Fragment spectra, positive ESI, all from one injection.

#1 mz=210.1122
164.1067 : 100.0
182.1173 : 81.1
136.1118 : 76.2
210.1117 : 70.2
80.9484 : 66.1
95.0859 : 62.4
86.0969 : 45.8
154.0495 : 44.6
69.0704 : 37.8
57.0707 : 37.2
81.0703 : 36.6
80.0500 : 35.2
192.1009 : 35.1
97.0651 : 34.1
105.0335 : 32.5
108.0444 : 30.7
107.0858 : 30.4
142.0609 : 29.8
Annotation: C11H16NO3+; most likely C11H15NO3 as [M+H]+. No structure assigned. Observed at 7.6 min.
Assigned peaks: 57.0707 = C4H9+; 69.0704 = C5H9+; 80.0500 = C5H6N+; 81.0703 = C6H9+; 86.0969 = C5H12N+; 95.0859 = C7H11+; 97.0651 = C6H9O+; 105.0335 = C7H5O+; 107.0858 = C8H11+; 108.0444 = C6H6NO+; 136.1118 = C9H14N+ (loss of C2H2O3); 154.0495 = C7H8NO3+ (loss of C4H8); 164.1067 = C10H14NO+ (loss of CH2O2); 182.1173 = C10H16NO2+ (loss of CO); 210.1117 = C11H16NO3+ (precursor)

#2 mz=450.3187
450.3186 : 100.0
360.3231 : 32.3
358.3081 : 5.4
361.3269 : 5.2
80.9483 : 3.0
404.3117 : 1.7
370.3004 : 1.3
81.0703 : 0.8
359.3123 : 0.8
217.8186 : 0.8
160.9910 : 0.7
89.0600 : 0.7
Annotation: Unknown. Observed at 7.6 min.

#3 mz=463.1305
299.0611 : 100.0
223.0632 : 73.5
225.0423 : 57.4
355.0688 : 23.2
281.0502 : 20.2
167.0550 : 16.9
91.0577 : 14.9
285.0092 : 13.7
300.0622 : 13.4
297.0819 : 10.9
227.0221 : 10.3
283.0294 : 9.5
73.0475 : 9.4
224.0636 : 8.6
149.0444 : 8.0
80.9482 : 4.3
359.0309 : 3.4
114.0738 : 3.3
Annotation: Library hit: CC1CN(c2ccc(OC(F)(F)F)cc2)CC(C)N1S(=O)(=O)c1cccc2c1CC(C(=O)O)C2; C23H25F3N2O5S; [M+H-2H2O]+. Observed at 7.7 min.
Assigned peaks: 91.0577 = C4H11S+; 281.0502 = C16H11NO2S+•; 297.0819 = C20H10FN2+; 299.0611 = C16H13NO3S+•; 355.0688 = C19H10F3N2O2+; 359.0309 = C17H9F2N2O3S+

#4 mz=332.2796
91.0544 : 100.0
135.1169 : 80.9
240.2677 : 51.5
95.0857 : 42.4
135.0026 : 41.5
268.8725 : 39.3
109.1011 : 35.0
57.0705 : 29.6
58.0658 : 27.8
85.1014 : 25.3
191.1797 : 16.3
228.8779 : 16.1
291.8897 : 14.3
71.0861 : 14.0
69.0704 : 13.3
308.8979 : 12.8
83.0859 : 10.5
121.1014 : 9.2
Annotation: Composition C18H38NO4+; not identified further. Observed at 7.8 min.
Assigned peaks: 57.0705 = C4H9+; 69.0704 = C5H9+; 71.0861 = C5H11+; 83.0859 = C6H11+; 85.1014 = C6H13+; 91.0544 = C7H7+; 95.0857 = C7H11+; 109.1011 = C8H13+; 121.1014 = C9H13+; 135.1169 = C10H15+

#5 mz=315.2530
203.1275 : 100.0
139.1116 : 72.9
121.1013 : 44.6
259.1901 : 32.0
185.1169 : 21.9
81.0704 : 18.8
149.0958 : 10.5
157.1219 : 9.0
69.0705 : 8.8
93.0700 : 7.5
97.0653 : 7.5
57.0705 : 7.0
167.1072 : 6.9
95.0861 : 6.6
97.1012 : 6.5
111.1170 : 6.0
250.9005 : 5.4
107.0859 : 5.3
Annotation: [M+H]+, C18H34O4, CCCCOC(=O)CCCCCCCCC(=O)OCCCC, Dibutyl sebacate [level 2]. Observed at 8.1 min.
Assigned peaks: 57.0705 = C4H9+; 69.0705 = C5H9+; 81.0704 = C6H9+; 93.0700 = C7H9+; 95.0861 = C7H11+; 97.0653 = C6H9O+; 97.1012 = C7H13+; 107.0859 = C8H11+; 111.1170 = C8H15+; 121.1013 = C9H13+; 139.1116 = C9H15O+; 149.0958 = C10H13O+; 157.1219 = C9H17O2+; 167.1072 = C10H15O2+; 185.1169 = C10H17O3+; 203.1275 = C10H19O4+; 259.1901 = C14H27O4+ (loss of C4H8)

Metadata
MS platform: Q Exactive
Preparation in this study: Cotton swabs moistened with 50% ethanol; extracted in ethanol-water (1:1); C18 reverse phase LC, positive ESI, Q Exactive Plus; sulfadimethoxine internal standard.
This injection: run type: standard; method: C18 positive ESI Q Exactive Plus
Dataset: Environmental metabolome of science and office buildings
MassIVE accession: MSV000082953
